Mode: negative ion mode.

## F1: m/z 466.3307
- +++ (30-100%): 466.3305 [C23H49NO6P- precursor]
- ++ (10-30%): 140.0128 [C2H7NO4P-] / 405.2777 [C21H42O5P- loss of C2H7NO]
- + (0-10%): 61.9882 / 70.0306 [C3H4NO-] / 78.9594 [O3P-] / 196.0384 / 327.6789 / 406.2807 / 423.2881
The ion is C23H49NO6P-. Confidence 1.00. Observed at 10.2 min. Energy setting: 30.

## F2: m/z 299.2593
- +++ (30-100%): 299.2594 [C18H35O3- precursor]
- ++ (10-30%): 253.2538 [C17H33O- loss of CH2O2]
- + (0-10%): 57.0343 [C3H5O-] / 59.0136 [C2H3O2-] / 61.9882 / 69.9526 / 73.0296 / 83.0507 [C5H7O-] / 85.0300 [C4H5O2-] / 87.0094 [C3H3O3-] / 97.0670 / 99.0462 [C5H7O2-] / 112.9866 / 113.0620 / 143.0725 / 184.9512 / 187.9424 / 195.0081 / 195.0672 / 211.0368 / 231.0874 / 259.0006
The ion is C18H35O3-. Likely class: Fatty Acyls. Confidence 0.97. Observed at 10.2 min. Energy setting: 30.

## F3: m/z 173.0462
- +++ (30-100%): 87.0094 [C3H3O3- loss of C4H6O2] / 111.0826 / 129.0567 [C6H9O3- loss of CO2] / 155.0359 [C7H7O4- loss of H2O] / 173.0462 [C7H9O5- precursor]
- ++ (10-30%): 85.0300 [C4H5O2- loss of C3H4O3] / 111.0462 [C6H7O2- loss of CH2O3]
- + (0-10%): 57.0344 [C3H5O-] / 59.0136 [C2H3O2-] / 71.0139 [C3H3O2-] / 71.0503 [C4H7O-] / 73.0296 [C3H5O2-] / 83.0507 [C5H7O- loss of C2H2O4] / 85.0664 [C5H9O- loss of C2O4] / 99.0462 / 112.0859 / 115.0411 [C5H7O3- loss of C2H2O2] / 127.0410 [C6H7O3- loss of CH2O2] / 127.1140 / 129.0931 / 145.0515 [C6H9O4- loss of CO] / 155.0723
The ion is C7H9O5-. Confidence 0.91. Observed at 10.5 min. Energy setting: 30.

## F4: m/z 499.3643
- +++ (30-100%): 125.0982 [C8H13O-] / 187.0982 [C9H15O4-] / 255.2331 [C16H31O2-]
- ++ (10-30%): 61.9882 / 243.1242 [C12H19O5-] / 261.1338 [C12H21O6-]
- + (0-10%): 97.0669
The ion is C28H51O7-. Likely class: Glycerolipids. Confidence 1.00. Observed at 10.6 min. Energy setting: 30.

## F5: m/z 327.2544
- +++ (30-100%): 281.2486 [C18H33O2- loss of CH2O2]
- ++ (10-30%): 87.0094 [C3H3O3-] / 146.9395 / 174.9566 / 327.2546 [C19H35O4- precursor]
- + (0-10%): 59.0136 [C2H3O2-] / 61.9881 / 97.0668 / 127.0407 [C6H7O3-] / 242.9864 / 282.2518
The ion is C19H35O4-. Confidence 0.93. Observed at 10.8 min. Energy setting: 30.

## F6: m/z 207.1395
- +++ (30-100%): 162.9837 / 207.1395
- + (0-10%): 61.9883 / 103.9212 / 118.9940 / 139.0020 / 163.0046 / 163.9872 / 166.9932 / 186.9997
No confident match or formula. Observed at 11.7 min. Energy setting: 30.

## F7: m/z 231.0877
- +++ (30-100%): 143.0722 [C7H11O3- loss of C3H4O3] / 231.0876 [C10H15O6- precursor]
- ++ (10-30%): 59.0136 [C2H3O2-] / 87.0093 [C3H3O3-] / 184.9510 / 213.0774 [C10H13O5- loss of H2O]
- + (0-10%): 57.0343 [C3H5O-] / 71.0139 [C3H3O2-] / 73.0296 [C3H5O2-] / 89.0251 [C3H5O3-] / 97.0668 [C6H9O-] / 99.0462 [C5H7O2-] / 99.9267 / 115.9217 / 116.9295 / 125.0617 [C7H9O2-] / 125.0983 [C8H13O-] / 129.0567 [C6H9O3-] / 144.9242 / 169.0879 [C9H13O3- loss of CH2O3] / 173.0462 [C7H9O5- loss of C3H6O] / 187.0981 [C9H15O4- loss of CO2]
The ion is C10H15O6-. Confidence 1.00. Observed at 11.9 min. Energy setting: 30.

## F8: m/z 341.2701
- +++ (30-100%): 75.0090 [C2H3O3-]
- ++ (10-30%): 283.2644 [C18H35O2- loss of C2H2O2]
- + (0-10%): 59.0136 [C2H3O2-] / 87.0093 / 89.0250 / 99.0098 / 216.9898 / 236.9960 / 269.2482 / 341.2694 [C20H37O4- precursor]
The ion is C20H37O4-. Confidence 1.00. Observed at 11.9 min. Energy setting: 30.

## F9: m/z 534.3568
- +++ (30-100%): 337.3114 [C22H41O2-]
- ++ (10-30%): 61.9882 / 68.9304 / 196.0389 [C5H11NO5P-]
- + (0-10%): 68.9284
[M-H]- of LPE 22:1, C27H54NO7P (rule-based lipid annotation). Double-bond position and branching are not determined. Observed at 12.0 min. Energy setting: 30.

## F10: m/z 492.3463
- +++ (30-100%): 196.0386 [C5H11NO5P-] / 492.3461 [C25H51NO6P- precursor]
- ++ (10-30%): 78.9593 [O3P-]
- + (0-10%): 61.9882 / 68.8833 / 140.0129 [C2H7NO4P-] / 295.3009 [C20H39O-]
The ion is C25H51NO6P-. Likely class: Glycerophospholipids. Confidence 1.00. Observed at 12.9 min. Energy setting: 30.

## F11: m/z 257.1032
- +++ (30-100%): 57.0343 [C3H5O-] / 59.0137 [C2H3O2-] / 87.0094 [C3H3O3-] / 213.1139 [C11H17O4- loss of CO2] / 257.1035 [C12H17O6- precursor]
- ++ (10-30%): 73.0297 [C3H5O2-] / 78.9593 / 83.0507 [C5H7O-] / 97.0669 [C6H9O-] / 99.0462 [C5H7O2-] / 137.0618 [C8H9O2-] / 151.0774 [C9H11O2-] / 153.0928 [C9H13O2-] / 155.0722 [C8H11O3-] / 173.0461 [C7H9O5- loss of C5H8O] / 195.1035 [C11H15O3- loss of CH2O3] / 199.0621 [C9H11O5- loss of C3H6O] / 213.0776 [C10H13O5- loss of C2H4O] / 216.9899 / 239.0932 [C12H15O5- loss of H2O] / 239.1295 / 239.1658
Likely formula C12H18O6 ([M-H]-, ion C12H17O6-). Confidence 0.87. Observed at 13.6 min. Energy setting: 30.

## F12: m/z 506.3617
- +++ (30-100%): 196.0386 [C5H11NO5P-] / 506.3616 [C26H53NO6P- precursor]
- ++ (10-30%): 61.9882 / 78.9595 [O3P-]
- + (0-10%): 54.0562 / 87.0095 [C3H3O3-] / 112.9865 / 140.0126 [C2H7NO4P-] / 219.0374 / 239.7464 / 309.3158 [C21H41O-] / 368.0660 / 479.5610
The ion is C26H53NO6P-. Confidence 0.96. Observed at 14.3 min. Energy setting: 30.

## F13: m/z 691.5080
- +++ (30-100%): 168.0438 [C4H11NO4P-] / 631.4841 [C34H68N2O6P- loss of C2H4O2]
- ++ (10-30%): 61.9882 / 78.9593 [O3P-] / 83.0506 [C5H7O-] / 112.9865 / 322.1830 [C21H24NO2-]
- + (0-10%): 104.8487 / 114.0840 / 127.9687 / 180.8338 / 325.3044 / 356.7260 / 419.2603 / 580.4856 [C35H67NO3P-] / 598.1819
The ion is C36H72N2O8P-. Likely class: Sphingolipids. Confidence 0.99. Observed at 14.4 min. Energy setting: 30.

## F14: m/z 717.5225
- +++ (30-100%): 168.0439 [C4H11NO4P-] / 657.5001 [C36H70N2O6P- loss of C2H4O2]
- ++ (10-30%): 78.9594 [O3P-]
- + (0-10%): 62.0590 / 143.9155 / 156.8095 / 264.1871 / 355.0806 / 401.7701 / 658.5025 / 691.6699
sphingomyelin; SM 32:2;O2; C37H73N2O6P; [M+HCOO]-. Observed at 14.6 min. Energy setting: 30.

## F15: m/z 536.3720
- +++ (30-100%): 339.3271 [C22H43O2-]
- ++ (10-30%): 68.9262 / 196.0382 [C5H11NO5P-]
[M-H]- of LPE 22:0, C27H56NO7P (rule-based lipid annotation). The spectrum gives chain length, not branching or attachment site. Observed at 14.6 min. Energy setting: 30.

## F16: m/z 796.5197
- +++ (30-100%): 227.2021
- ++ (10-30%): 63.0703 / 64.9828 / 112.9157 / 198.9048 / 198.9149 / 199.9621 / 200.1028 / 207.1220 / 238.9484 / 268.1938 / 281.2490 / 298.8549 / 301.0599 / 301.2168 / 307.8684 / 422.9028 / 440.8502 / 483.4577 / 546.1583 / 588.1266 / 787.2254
Unknown. Observed at 15.2 min. Energy setting: 30.

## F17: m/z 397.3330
- +++ (30-100%): 83.0507 [C5H7O-]
- + (0-10%): 81.0350 [C5H5O-] / 127.0411 [C6H7O3-] / 145.0515 [C6H9O4-] / 397.3326 [C24H45O4- precursor]
Likely formula C24H46O4 ([M-H]-, ion C24H45O4-). Likely class: Fatty Acyls. Confidence 0.97. Observed at 15.4 min. Energy setting: 30.
Chance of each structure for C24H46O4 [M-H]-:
  6-octadecoxy-6-oxohexanoic acid, CCCCCCCCCCCCCCCCCCOC(=O)CCCCC(=O)O (0.07)
  6-(16-methylheptadecoxy)-6-oxohexanoic acid, CC(C)CCCCCCCCCCCCCCCOC(=O)CCCCC(=O)O (0.06)
  6-(2-heptylundecoxy)-6-oxohexanoic acid, CCCCCCCCCC(CCCCCCC)COC(=O)CCCCC(=O)O (0.04)
  CC(CCC(COC(=O)CCCCC(=O)O)C(C)CC(C)(C)C)CC(C)(C)C (0.04)
  something else (0.79)

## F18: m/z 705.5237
- +++ (30-100%): 78.9594 [O3P-] / 168.0439 [C4H11NO4P-] / 645.4993 [C35H70N2O6P- loss of C2H4O2]
- + (0-10%): 55.8958 / 61.0288 [C2H5O2-] / 61.9882 / 87.0095 [C3H3O3-] / 113.1202 / 140.8981 / 223.2323 / 304.0982 / 383.2118 / 538.5956 / 542.1435 / 625.8054
[M+HCOO]- of SM 31:1;O2, C36H73N2O6P. Confidence 0.95. Observed at 15.5 min. Energy setting: 30.

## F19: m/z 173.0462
- +++ (30-100%): 155.0359 [C7H7O4- loss of H2O] / 173.0462 [C7H9O5- precursor]
- ++ (10-30%): 87.0094 [C3H3O3- loss of C4H6O2] / 111.0462 [C6H7O2- loss of CH2O3] / 111.0826 / 129.0567 [C6H9O3- loss of CO2]
- + (0-10%): 57.0344 [C3H5O-] / 59.0136 [C2H3O2-] / 71.0139 [C3H3O2-] / 73.0296 [C3H5O2-] / 83.0507 [C5H7O- loss of C2H2O4] / 85.0300 [C4H5O2- loss of C3H4O3] / 85.0664 [C5H9O- loss of C2O4] / 99.0462 [C5H7O2- loss of C2H2O3] / 115.0410 [C5H7O3- loss of C2H2O2] / 127.0412 / 127.1139 / 129.0930 / 132.9917 / 145.0515 [C6H9O4- loss of CO] / 154.9484 / 155.0722
The ion is C7H9O5-. Confidence 0.91. Observed at 15.6 min. Energy setting: 30.

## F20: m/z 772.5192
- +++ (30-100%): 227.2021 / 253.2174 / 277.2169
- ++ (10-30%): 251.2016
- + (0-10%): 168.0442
No confident match or formula. Observed at 15.6 min. Energy setting: 30.

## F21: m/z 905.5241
- +++ (30-100%): 241.0122 [C6H10O8P-] / 303.2330 [C20H31O2-]
- ++ (10-30%): 78.9592 [O3P-] / 152.9969
- + (0-10%): 154.9781 / 160.0164 / 170.8730 / 171.7867 / 187.2421 / 223.0016 [C6H8O7P-] / 262.1222 / 278.8290 / 297.0378 [C9H14O9P-] / 304.2370 / 357.2711 / 373.7922 / 561.0834 / 601.2806 [C29H46O11P-] / 612.0267 / 722.2408 / 784.3280 / 838.0352
Likely formula C49H79O13P ([M-H]-, ion C49H78O13P-). Likely class: Glycerophospholipids. Confidence 0.94. Observed at 15.7 min. Energy setting: 30.

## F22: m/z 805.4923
- +++ (30-100%): 152.9967 [C3H6O5P-] / 225.1863 [C14H25O2-] / 241.0121 [C6H10O8P-] / 253.2172 [C16H29O2-] / 281.2487 [C18H33O2-]
- ++ (10-30%): 70.0385 / 78.9592 [O3P-] / 223.0016 [C6H8O7P-] / 297.0383 [C9H14O9P-] / 805.4921 [C41H74O13P- precursor]
- + (0-10%): 259.0220 [C6H12O9P-] / 308.1145 / 347.6823 / 365.6609 / 389.2113 / 417.2406 [C21H38O6P-] / 433.2504 [C25H38O4P-] / 487.7140 / 541.3578 / 551.2623 [C25H44O11P-]
Likely formula C41H75O13P ([M-H]-, ion C41H74O13P-). Likely class: Glycerophospholipids. Confidence 0.99. Observed at 15.8 min. Energy setting: 30.

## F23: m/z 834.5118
- +++ (30-100%): 283.2434 [C21H31-] / 327.2334 [C22H31O2-]
- ++ (10-30%): 86.0434 / 109.9557 / 140.0133 / 176.1337 / 181.0174 / 196.0390 [C5H11NO5P-] / 229.1969 [C17H25-] / 230.8744 / 253.2172 [C16H29O2-] / 253.8055 / 281.2482 [C18H33O2-] / 406.8763 / 486.5791 / 613.5726 / 762.9119
- + (0-10%): 101.8842 / 130.0149 [C4H4NO4-]
PE 22:6_22:6, C49H74NO8P, [M-H]-; phosphatidylethanolamine by its class-specific fragments. Chain lengths come from the fragments; sn-positions and double-bond positions are open. Observed at 15.8 min. Energy setting: 30.

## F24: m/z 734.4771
- +++ (30-100%): 253.2174 [C16H29O2-] / 301.2176 [C20H29O2-]
- ++ (10-30%): 257.2275 [C19H29-]
- + (0-10%): 60.0147 / 61.9883 / 78.9593 / 140.0129 [C2H7NO4P-] / 146.8121 / 159.1057 / 196.0387 [C5H11NO5P-] / 217.2284 / 225.1864 [C14H25O2-] / 227.2016 [C14H27O2-] / 241.2175 [C15H29O2-] / 425.1471 / 584.6334
PE 16:1_20:5, C41H70NO8P, [M-H]-; phosphatidylethanolamine by its class-specific fragments. Observed at 15.9 min. Energy setting: 30.

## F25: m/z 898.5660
- +++ (30-100%): 303.2332 [C20H31O2-]
- ++ (10-30%): 283.2433 [C21H31-] / 327.2331 [C22H31O2-]
- + (0-10%): 78.9593 / 168.0439 [C4H11NO4P-] / 224.0699 [C7H15NO5P-] / 259.2431 [C19H31-] / 304.2366
Likely formula C50H80NO8P ([M+HCOO]-, ion C51H81NO10P-). Likely class: Glycerophospholipids. Confidence 0.95. Observed at 15.9 min. Energy setting: 30.

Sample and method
Organism: Homo sapiens
MS platform: Thermo Q Exactive Orbitrap
Sample: strain: MiaPaCa-2; material: pancreatic cancer cells; extract: methanol/MTBE/water lipid extraction (upper MTBE phase); chromatography: Reversed phase; Cadenza CD-C18 HPLC column (3.0 μm) 2.0 mm i.d. x 150 mm length (Imtakt, CD025)
Project: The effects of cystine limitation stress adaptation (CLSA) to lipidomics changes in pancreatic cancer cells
